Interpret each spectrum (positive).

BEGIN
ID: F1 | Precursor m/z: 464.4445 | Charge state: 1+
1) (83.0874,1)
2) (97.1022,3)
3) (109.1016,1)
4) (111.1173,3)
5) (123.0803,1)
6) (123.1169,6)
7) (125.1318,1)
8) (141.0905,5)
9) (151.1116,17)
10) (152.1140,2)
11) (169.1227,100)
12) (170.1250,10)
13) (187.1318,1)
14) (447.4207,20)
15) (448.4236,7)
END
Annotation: Tentative composition C30H58NO2+. (p = 0.51). tR 1171 s.
Peak formulas, by exact mass: 123.1169: C9H15+ | 141.0905: C8H13O2+ | 151.1116: C10H15O+ | 169.1227: C10H17O2+ | 447.4207: C30H55O2+ (loss of NH3)

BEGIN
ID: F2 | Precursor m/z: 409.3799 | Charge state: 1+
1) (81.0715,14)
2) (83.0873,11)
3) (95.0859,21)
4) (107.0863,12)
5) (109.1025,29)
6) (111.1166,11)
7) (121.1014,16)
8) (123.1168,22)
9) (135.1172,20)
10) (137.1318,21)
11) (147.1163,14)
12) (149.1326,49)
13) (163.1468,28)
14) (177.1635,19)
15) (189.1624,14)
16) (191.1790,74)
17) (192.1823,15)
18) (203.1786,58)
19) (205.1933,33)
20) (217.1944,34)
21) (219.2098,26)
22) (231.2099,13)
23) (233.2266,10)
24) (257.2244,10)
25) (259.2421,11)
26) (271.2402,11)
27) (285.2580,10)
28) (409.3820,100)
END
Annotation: Ion formula C30H49+; adduct and structure open. (p = 1.00). tR 1180 s.
Peak formulas, by exact mass: 81.0715: C6H9+ | 95.0859: C7H11+ | 107.0863: C8H11+ | 109.1025: C8H13+ | 111.1166: C8H15+ | 121.1014: C9H13+ | 123.1168: C9H15+ | 135.1172: C10H15+ | 137.1318: C10H17+ | 147.1163: C11H15+ | 149.1326: C11H17+ | 163.1468: C12H19+ | 177.1635: C13H21+ | 189.1624: C14H21+ | 191.1790: C14H23+ | 203.1786: C15H23+ | 205.1933: C15H25+ | 217.1944: C16H25+ (loss of C14H24) | 219.2098: C16H27+ (loss of C14H22) | 231.2099: C17H27+ (loss of C13H22) | 233.2266: C17H29+ (loss of C13H20) | 257.2244: C19H29+ (loss of C11H20) | 259.2421: C19H31+ (loss of C11H18) | 271.2402: C20H31+ (loss of C10H18) | 285.2580: C21H33+ (loss of C9H16) | 409.3820: C30H49+ (precursor)

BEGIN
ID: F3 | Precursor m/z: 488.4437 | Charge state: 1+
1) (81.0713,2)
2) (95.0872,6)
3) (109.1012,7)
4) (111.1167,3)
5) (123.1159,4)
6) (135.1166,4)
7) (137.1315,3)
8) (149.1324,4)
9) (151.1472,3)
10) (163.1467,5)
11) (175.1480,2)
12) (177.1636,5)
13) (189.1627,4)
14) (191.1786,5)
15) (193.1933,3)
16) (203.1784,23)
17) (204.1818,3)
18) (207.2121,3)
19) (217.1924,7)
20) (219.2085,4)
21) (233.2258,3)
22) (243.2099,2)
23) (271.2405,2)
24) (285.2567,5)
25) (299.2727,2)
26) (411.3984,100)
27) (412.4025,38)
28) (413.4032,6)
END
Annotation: C32H58NO2+; most likely C32H54O2 as [M+NH4]+. No structure assigned. (p = 0.98). tR 1181 s.
Peak formulas, by exact mass: 95.0872: C7H11+ | 109.1012: C8H13+ | 123.1159: C9H15+ | 163.1467: C12H19+ | 177.1636: C13H21+ | 189.1627: C14H21+ | 191.1786: C14H23+ | 203.1784: C15H23+ | 217.1924: C16H25+ | 285.2567: C21H33+ | 411.3984: C30H51+ (loss of C2H7NO2)

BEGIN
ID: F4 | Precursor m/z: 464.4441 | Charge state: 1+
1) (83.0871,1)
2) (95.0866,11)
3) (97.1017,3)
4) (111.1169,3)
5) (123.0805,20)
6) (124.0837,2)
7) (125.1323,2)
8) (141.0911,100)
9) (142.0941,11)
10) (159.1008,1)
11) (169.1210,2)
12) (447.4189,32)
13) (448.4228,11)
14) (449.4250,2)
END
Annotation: Level 4: C30H58NO2+. tR 1186 s.
Peak formulas, by exact mass: 95.0866: C7H11+ | 123.0805: C8H11O+ | 141.0911: C8H13O2+ | 447.4189: C30H55O2+ (loss of NH3)

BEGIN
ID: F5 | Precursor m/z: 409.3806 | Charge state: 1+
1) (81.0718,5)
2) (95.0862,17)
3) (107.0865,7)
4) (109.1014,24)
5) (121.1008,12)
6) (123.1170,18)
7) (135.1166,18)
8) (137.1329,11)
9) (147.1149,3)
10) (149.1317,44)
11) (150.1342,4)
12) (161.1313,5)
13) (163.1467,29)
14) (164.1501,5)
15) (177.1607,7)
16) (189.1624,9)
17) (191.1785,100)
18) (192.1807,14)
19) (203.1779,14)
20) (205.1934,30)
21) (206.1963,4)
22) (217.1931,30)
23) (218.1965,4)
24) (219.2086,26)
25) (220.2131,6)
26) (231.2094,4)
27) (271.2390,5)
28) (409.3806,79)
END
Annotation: Ion formula C30H49+; adduct and structure open. (p = 1.00). tR 1187 s.
Peak formulas, by exact mass: 95.0862: C7H11+ | 107.0865: C8H11+ | 109.1014: C8H13+ | 121.1008: C9H13+ | 123.1170: C9H15+ | 135.1166: C10H15+ | 137.1329: C10H17+ | 149.1317: C11H17+ | 161.1313: C12H17+ | 163.1467: C12H19+ | 189.1624: C14H21+ | 191.1785: C14H23+ | 203.1779: C15H23+ | 205.1934: C15H25+ | 217.1931: C16H25+ (loss of C14H24) | 219.2086: C16H27+ (loss of C14H22) | 271.2390: C20H31+ (loss of C10H18) | 409.3806: C30H49+ (precursor)

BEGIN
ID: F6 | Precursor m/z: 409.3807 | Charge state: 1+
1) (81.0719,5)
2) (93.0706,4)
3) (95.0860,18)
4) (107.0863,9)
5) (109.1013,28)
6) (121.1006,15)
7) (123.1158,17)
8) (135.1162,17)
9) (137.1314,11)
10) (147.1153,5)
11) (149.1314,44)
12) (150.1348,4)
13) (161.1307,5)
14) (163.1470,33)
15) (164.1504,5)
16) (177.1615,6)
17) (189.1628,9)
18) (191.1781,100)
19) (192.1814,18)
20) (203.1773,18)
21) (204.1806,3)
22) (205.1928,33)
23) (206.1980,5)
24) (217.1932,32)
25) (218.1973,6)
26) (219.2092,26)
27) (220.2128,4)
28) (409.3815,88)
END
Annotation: Ion formula C30H49+; adduct and structure open. (p = 1.00). tR 1189 s.
Peak formulas, by exact mass: 95.0860: C7H11+ | 107.0863: C8H11+ | 109.1013: C8H13+ | 121.1006: C9H13+ | 123.1158: C9H15+ | 135.1162: C10H15+ | 137.1314: C10H17+ | 147.1153: C11H15+ | 149.1314: C11H17+ | 161.1307: C12H17+ | 163.1470: C12H19+ | 177.1615: C13H21+ | 189.1628: C14H21+ | 191.1781: C14H23+ | 203.1773: C15H23+ | 205.1928: C15H25+ | 217.1932: C16H25+ (loss of C14H24) | 219.2092: C16H27+ (loss of C14H22) | 409.3815: C30H49+ (precursor)

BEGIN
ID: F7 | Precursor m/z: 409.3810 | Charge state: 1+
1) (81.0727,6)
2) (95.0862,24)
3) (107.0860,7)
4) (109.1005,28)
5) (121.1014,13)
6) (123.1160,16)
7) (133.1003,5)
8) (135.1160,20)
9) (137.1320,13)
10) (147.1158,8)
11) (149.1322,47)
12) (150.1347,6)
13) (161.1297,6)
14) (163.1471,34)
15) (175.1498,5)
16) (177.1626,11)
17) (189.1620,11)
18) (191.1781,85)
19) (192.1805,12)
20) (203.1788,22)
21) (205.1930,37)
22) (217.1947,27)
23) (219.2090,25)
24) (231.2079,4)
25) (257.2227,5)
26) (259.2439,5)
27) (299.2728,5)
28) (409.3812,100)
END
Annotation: Ion formula C30H49+; adduct and structure open. (p = 1.00). tR 1198 s.
Peak formulas, by exact mass: 95.0862: C7H11+ | 107.0860: C8H11+ | 109.1005: C8H13+ | 121.1014: C9H13+ | 123.1160: C9H15+ | 133.1003: C10H13+ | 135.1160: C10H15+ | 137.1320: C10H17+ | 147.1158: C11H15+ | 149.1322: C11H17+ | 163.1471: C12H19+ | 175.1498: C13H19+ | 177.1626: C13H21+ | 189.1620: C14H21+ | 191.1781: C14H23+ | 203.1788: C15H23+ | 205.1930: C15H25+ | 217.1947: C16H25+ (loss of C14H24) | 219.2090: C16H27+ (loss of C14H22) | 231.2079: C17H27+ (loss of C13H22) | 259.2439: C19H31+ (loss of C11H18) | 299.2728: C22H35+ (loss of C8H14) | 409.3812: C30H49+ (precursor)

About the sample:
Species: Euphorbia milii
MS platform: Maxis II q-TOF
Preparation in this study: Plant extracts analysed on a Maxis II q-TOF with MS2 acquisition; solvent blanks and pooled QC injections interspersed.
Material: stem
Study: Various plant parts
Keywords: Euphorbia, LC-MS
